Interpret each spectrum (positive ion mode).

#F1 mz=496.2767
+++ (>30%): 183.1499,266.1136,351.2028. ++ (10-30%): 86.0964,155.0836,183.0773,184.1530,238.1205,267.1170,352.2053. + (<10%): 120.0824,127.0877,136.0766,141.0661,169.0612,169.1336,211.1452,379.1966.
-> Ion C23H38N5O7+, likely [M+H]+ of C23H37N5O7; structure open. Likely class: Polypeptides. tR 2.7 min.
Peak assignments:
- m/z 86.0964 C5H12N+
- m/z 136.0766 C8H10NO+
- m/z 141.0661 C6H9N2O2+
- m/z 169.0612 C7H9N2O3+
- m/z 169.1336 C9H17N2O+
- m/z 183.0773 C8H11N2O3+
- m/z 183.1499 C10H19N2O+
- m/z 211.1452 C11H19N2O2+
- m/z 266.1136 C12H16N3O4+
- m/z 351.2028 C17H27N4O4+
- m/z 379.1966 C18H27N4O5+
Ranked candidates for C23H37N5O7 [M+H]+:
- CCC(C)C(NC(=O)C1CCCN1C(=O)CNC(=O)C1CCC(=O)N1)C(=O)NC(C(=O)O)C(C)C (in silico), p=0.15
- CC(C)CC(NC(=O)C1CCCN1C(=O)CNC(=O)C1CCC(=O)N1)C(=O)NC(C(=O)O)C(C)C (in silico), p=0.04
- other, p=0.81

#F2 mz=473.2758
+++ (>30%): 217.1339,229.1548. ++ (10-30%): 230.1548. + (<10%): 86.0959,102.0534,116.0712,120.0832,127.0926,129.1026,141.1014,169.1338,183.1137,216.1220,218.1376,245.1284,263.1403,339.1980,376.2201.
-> Ion C25H37N4O5+, likely [M+H]+ of C25H36N4O5; structure open. Likely class: Polypeptides. tR 2.8 min.
Peak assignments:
- m/z 129.1026 C6H13N2O+
- m/z 183.1137 C9H15N2O2+
- m/z 217.1339 C13H17N2O+
- m/z 229.1548 C11H21N2O3+
- m/z 230.1548 C15H20NO+
- m/z 245.1284 C14H17N2O2+
- m/z 263.1403 C14H19N2O3+
Ranked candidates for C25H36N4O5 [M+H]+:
- CCC(C)C(NC(=O)C1CCCN1C(=O)C(Cc1ccccc1)NC(=O)C1CCCN1)C(=O)O (in silico), p=0.19
- CC(C)CC(NC(=O)C1CCCN1C(=O)C(Cc1ccccc1)NC(=O)C1CCCN1)C(=O)O (in silico), p=0.03
- other, p=0.78

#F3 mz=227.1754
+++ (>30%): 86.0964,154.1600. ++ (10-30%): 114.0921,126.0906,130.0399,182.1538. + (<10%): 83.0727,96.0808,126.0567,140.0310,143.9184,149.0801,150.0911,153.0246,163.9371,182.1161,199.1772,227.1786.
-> The ion is C12H23N2O2+. Likely class: Carboxylic acids and derivatives. tR 3.2 min.
Peak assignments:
- m/z 86.0964 C5H12N+
- m/z 96.0808 C6H10N+
- m/z 114.0921 C6H12NO+
- m/z 126.0906 C7H12NO+
- m/z 150.0911 C9H12NO+ (C3H11NO lost)
- m/z 154.1600 C10H20N+ (C2H3NO2 lost)
- m/z 182.1538 C11H20NO+ (CH3NO lost)
Ranked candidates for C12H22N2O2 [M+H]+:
- Cyclo(L-leucyl-leucyl), CC(C)CC1NC(=O)C(CC(C)C)NC1=O, p=0.07
- Cyclo-(Leu-Ile), CCC(C)C1N=C(O)C(CC(C)C)N=C1O, p=0.06
- other, p=0.87

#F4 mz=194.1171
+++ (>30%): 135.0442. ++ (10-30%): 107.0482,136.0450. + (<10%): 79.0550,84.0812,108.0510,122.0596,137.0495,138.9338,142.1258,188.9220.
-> The ion is C11H16NO2+. tR 5.0 min.
Peak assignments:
- m/z 79.0550 C6H7+
- m/z 84.0812 C5H10N+
- m/z 107.0482 C7H7O+ (C4H9NO lost)
- m/z 122.0596 C7H8NO+ (C4H8O lost)
- m/z 135.0442 C8H7O2+ (C3H9N lost)

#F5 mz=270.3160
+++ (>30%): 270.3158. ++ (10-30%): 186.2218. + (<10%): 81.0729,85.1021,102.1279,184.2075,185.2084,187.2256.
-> The ion is C18H40N+. Likely class: Organonitrogen compounds. tR 5.4 min.
Peak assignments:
- m/z 85.1021 C6H13+
- m/z 102.1279 C6H16N+
- m/z 186.2218 C12H28N+ (C6H12 lost)
- m/z 270.3158 C18H40N+ (precursor)

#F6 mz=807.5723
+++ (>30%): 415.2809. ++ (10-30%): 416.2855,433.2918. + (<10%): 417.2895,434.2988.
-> The ion is C48H80NaO8+. Likely class: Steroids and steroid derivatives. tR 5.9 min.
Peak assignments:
- m/z 415.2809 C24H40NaO4+
- m/z 433.2918 C24H42NaO5+

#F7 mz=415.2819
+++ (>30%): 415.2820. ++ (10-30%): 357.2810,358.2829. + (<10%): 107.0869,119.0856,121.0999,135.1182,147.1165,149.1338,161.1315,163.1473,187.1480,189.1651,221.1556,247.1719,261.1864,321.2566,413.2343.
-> C24H40O4, seen as [M+Na]+. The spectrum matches Deoxycholic acid, CC(CCC(=O)O)C1CCC2C3CCC4CC(O)CCC4(C)C3CC(O)C12C (MSI level 2). Could also be Isodeoxycholic acid (CC(CCC(=O)O)C1CCC2C3C(O)CC4CCCCC4(C)C3CC(O)C12C). Class: Lipids and lipid-like molecules > Steroids and steroid derivatives. Possibly an in-source product of F6. tR 5.9 min.
Peak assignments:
- m/z 119.0856 C9H11+
- m/z 147.1165 C11H15+
- m/z 161.1315 C12H17+
- m/z 163.1473 C12H19+
- m/z 187.1480 C14H19+
- m/z 261.1864 C17H25O2+
- m/z 415.2820 C24H40NaO4+ (precursor)

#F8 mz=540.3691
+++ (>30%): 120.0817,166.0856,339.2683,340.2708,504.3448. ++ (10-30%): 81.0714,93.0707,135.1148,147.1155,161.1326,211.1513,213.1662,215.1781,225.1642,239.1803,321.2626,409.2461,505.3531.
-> Ion C33H50NO5+, likely [M+H]+ of C33H49NO5; structure open. Likely class: Steroids and steroid derivatives. tR 6.2 min.
Peak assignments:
- m/z 93.0707 C7H9+
- m/z 120.0817 C8H10N+
- m/z 161.1326 C12H17+
- m/z 166.0856 C9H12NO2+
- m/z 215.1781 C16H23+
- m/z 225.1642 C17H21+
- m/z 239.1803 C18H23+
- m/z 321.2626 C17H37O5+
- m/z 339.2683 C24H35O+
- m/z 504.3448 C33H46NO3+ (2 H2O lost)
- m/z 505.3531 C33H47NO3+•
Ranked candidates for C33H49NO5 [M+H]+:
- Phenylalanine conjugated chenodeoxycholic acid, CC(CCC(=O)NC(Cc1ccccc1)C(=O)O)C1CCC2C3C(O)CC4CC(O)CCC4(C)C3CCC12C, p=0.14
- Phe-DCA, CC(CCC(=O)NC(Cc1ccccc1)C(=O)O)C1CCC2C3CCC4CC(O)CCC4(C)C3CC(O)C12C, p=0.04
- CC(CCC(=O)NC(Cc1ccccc1)C(=O)O)C1CCC2C3CCC4C(O)C(O)CCC4(C)C3CCC12C (in silico), p=0.03
- other, p=0.79

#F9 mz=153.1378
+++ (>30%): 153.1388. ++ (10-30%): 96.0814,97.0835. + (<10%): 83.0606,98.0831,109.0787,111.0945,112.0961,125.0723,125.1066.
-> The ion is C9H17N2+. Likely class: Azepanes. tR 6.8 min.
Peak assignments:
- m/z 83.0606 C4H7N2+ (C5H10 lost)
- m/z 96.0814 C6H10N+ (C3H7N lost)
- m/z 125.1066 C7H13N2+ (C2H4 lost)
- m/z 153.1388 C9H17N2+ (precursor)

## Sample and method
Source: Bifidobacterium longum
Instrument: maXis
Extract: methanol
Material: bacterial culture
Time: 72 h anaerobic incubation
Method: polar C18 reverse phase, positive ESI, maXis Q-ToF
Strain: Bifidobacterium longum subsp. longum 1_6B
Medium: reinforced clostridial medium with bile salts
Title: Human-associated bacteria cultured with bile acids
